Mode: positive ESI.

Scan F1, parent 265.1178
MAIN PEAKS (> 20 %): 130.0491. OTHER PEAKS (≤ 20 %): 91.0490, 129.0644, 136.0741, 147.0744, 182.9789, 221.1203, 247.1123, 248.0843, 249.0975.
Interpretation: C13H16N2O4, seen as [M+H]+; assigned to Phenylacetylglutamine, NC(=O)CCC(NC(=O)Cc1ccccc1)C(=O)O. Class: Carboxylic acids and derivatives. Confidence 0.93. It comes off at 2.2 min.
Possible structures for C13H16N2O4 [M+H]+ (probability): Phenylacetylglutamine, NC(=O)CCC(NC(=O)Cc1ccccc1)C(=O)O 0.93; other 0.07
Fragment ions: 147.0744 = C5H11N2O3+ from *NC(CCC(N)=O)C(=O)O; 136.0741 = C8H10NO+ from *NC(=O)Cc1ccccc1; 130.0491 = C5H8NO3+ from *C(CCC(N)=O)C(=O)O; 129.0644 = C5H9N2O2+; 91.0490 = C2H7N2O2+

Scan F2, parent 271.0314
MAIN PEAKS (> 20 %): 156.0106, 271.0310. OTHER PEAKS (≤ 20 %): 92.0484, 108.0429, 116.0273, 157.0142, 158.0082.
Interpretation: sulfamethizole, C9H10N4O2S2, [M+H]+, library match (level 2). SMILES Cc1nnc(NS(=O)(=O)c2ccc(N)cc2)s1. Belongs to Benzene and substituted derivatives. It comes off at 2.5 min.
Fragment ions: 271.0310 = C9H11N4O2S2+ precursor; 158.0082 = C6H8NS2+; 156.0106 = C6H6NO2S+ from *S(=O)(=O)c1ccc(N)cc1; 116.0273 = C3H6N3S+; 108.0429 = C6H6NO+; 92.0484 = C6H6N+ from *c1ccc(N)cc1

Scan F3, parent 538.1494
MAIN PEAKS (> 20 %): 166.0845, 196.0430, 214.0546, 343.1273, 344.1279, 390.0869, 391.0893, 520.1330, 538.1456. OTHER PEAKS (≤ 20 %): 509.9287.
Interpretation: [M+H]+ of C23H27N3O10S; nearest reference O(Cc1cnc(CS(=O)c2nc3cc(OC)ccc3[nH]2)c(C)c1OC)C1OC(C(=O)O)C(O)C(O)C1O, or a close isomer. It comes off at 2.5 min.
Fragment ions: 538.1456 = C23H28N3O10S+ precursor; 520.1330 = C23H26N3O9S+; 166.0845 = C9H12NO2+

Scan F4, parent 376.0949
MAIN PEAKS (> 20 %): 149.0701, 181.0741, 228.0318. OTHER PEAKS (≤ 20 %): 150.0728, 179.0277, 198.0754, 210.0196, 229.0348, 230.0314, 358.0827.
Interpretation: Level 2: C17H17N3O5S | [M+H]+ | COc1ccc2[nH]c(S(=O)Cc3ncc(C(=O)O)c(OC)c3C)nc2c1. It comes off at 2.6 min.
Fragment ions: 358.0827 = C17H16N3O4S+; 228.0318 = C9H10NO4S+ from *S(=O)Cc1ncc(C(=O)O)c(OC)c1C; 198.0754 = C9H12NO4+; 181.0741 = C12H9N2+; 179.0277 = C8H7N2OS+; 149.0701 = C8H9N2O+ from *c1nc2cc(OC)ccc2[nH]1

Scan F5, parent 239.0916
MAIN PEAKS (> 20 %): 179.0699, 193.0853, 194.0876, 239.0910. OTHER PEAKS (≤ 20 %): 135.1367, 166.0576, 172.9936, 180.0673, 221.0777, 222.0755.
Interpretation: Ion C12H15O5+, likely [M+H]+ of C12H14O5; structure open. Confidence 0.97. It comes off at 2.7 min.
Possible structures for C12H14O5 [M+H]+ (probability): 3-carboxy-4-methyl-5-propylene-2-furanpropanoic acid, CC=Cc1oc(CCC(=O)O)c(C(=O)O)c1C 0.35; 3,4-dimethyl-5-carboxyethyl-2-furanacrylic acid, Cc1c(C=CC(=O)O)oc(CCC(=O)O)c1C 0.14; CC1=CC(=O)C(CC(=O)O)(CC(=O)O)C(C)=C1 0.04; CC1=CC=C(C)C(CC(=O)O)(CC(=O)O)C1=O 0.03; other 0.44
Fragment ions: 239.0910 = C12H15O5+ precursor; 221.0777 = C12H13O4+; 193.0853 = C11H13O3+; 179.0699 = C10H11O3+

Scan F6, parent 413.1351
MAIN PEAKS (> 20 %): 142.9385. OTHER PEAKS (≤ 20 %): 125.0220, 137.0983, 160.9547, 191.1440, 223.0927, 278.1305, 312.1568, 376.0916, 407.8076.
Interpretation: No confident match or formula. It comes off at 3.4 min.

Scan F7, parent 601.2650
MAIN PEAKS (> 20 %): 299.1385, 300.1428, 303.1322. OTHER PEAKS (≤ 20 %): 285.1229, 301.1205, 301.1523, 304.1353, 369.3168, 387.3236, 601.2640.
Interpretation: Ion C33H37N4O7+, likely [M+H]+ of C33H36N4O7; structure open. Class: Tetrapyrroles and derivatives. Confidence 0.91. It comes off at 3.6 min.
Fragment ions: 601.2640 = C33H37N4O7+ precursor; 303.1322 = C16H19N2O4+; 301.1205 = C21H17O2+; 285.1229 = C16H17N2O3+

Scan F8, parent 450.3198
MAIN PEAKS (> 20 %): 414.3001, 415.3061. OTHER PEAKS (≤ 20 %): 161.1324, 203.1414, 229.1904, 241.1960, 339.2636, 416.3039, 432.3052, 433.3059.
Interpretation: [M+H]+ of C26H43NO5. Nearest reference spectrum Glycoursodeoxycholic acid, C12CCC3(C)C(C(C)CCC(=O)NCC(=O)O)CCC3C1C(O)CC1CC(O)CCC12C; the fit is partial, so an isomer is as likely. The isomer Glycohyodeoxycholic acid (CC(CCC(=O)NCC(=O)O)C1CCC2C3CC(O)C4CC(O)CCC4(C)C3CCC12C) fits about as well. Class: Lipids and lipid-like molecules > Steroids and steroid derivatives. It comes off at 3.8 min.
Fragment ions: 414.3001 = C26H40NO3+; 339.2636 = C24H35O+; 203.1414 = C14H19O+; 161.1324 = C12H17+

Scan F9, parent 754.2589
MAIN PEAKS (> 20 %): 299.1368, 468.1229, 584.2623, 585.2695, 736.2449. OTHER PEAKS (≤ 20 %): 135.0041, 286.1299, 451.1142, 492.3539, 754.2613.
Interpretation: Ion C39H47BrF2N3O5+; neutral C39H46BrF2N3O5, RDBE 17; structure open. It comes off at 3.9 min.
Fragment ions: 754.2613 = C39H47BrF2N3O5+ precursor; 736.2449 = C39H45BrF2N3O4+

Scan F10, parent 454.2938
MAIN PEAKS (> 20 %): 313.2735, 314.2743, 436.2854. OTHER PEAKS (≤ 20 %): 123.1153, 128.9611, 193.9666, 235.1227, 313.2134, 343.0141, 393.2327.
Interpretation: [M+H]+ of LPE 16:0, C21H44NO7P (rule-based lipid annotation). It comes off at 4.3 min.
Fragment ions: 313.2735 = C19H37O3+; 313.2134 = C14H34O5P+; 123.1153 = C9H15+

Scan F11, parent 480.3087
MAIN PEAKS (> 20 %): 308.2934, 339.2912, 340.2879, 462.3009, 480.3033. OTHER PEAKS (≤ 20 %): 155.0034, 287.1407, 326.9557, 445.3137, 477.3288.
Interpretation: [M+H]+ of LPE 18:1, C23H46NO7P (rule-based lipid annotation). Double-bond position and branching are not determined. It comes off at 4.4 min.
Fragment ions: 339.2912 = C21H39O3+; 308.2934 = C20H38NO+

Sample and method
Organism: Homo sapiens
Mass spectrometer: maXis
Study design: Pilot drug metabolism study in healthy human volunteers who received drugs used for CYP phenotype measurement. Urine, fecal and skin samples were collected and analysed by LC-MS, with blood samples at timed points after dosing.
Project: DrugMetabolism
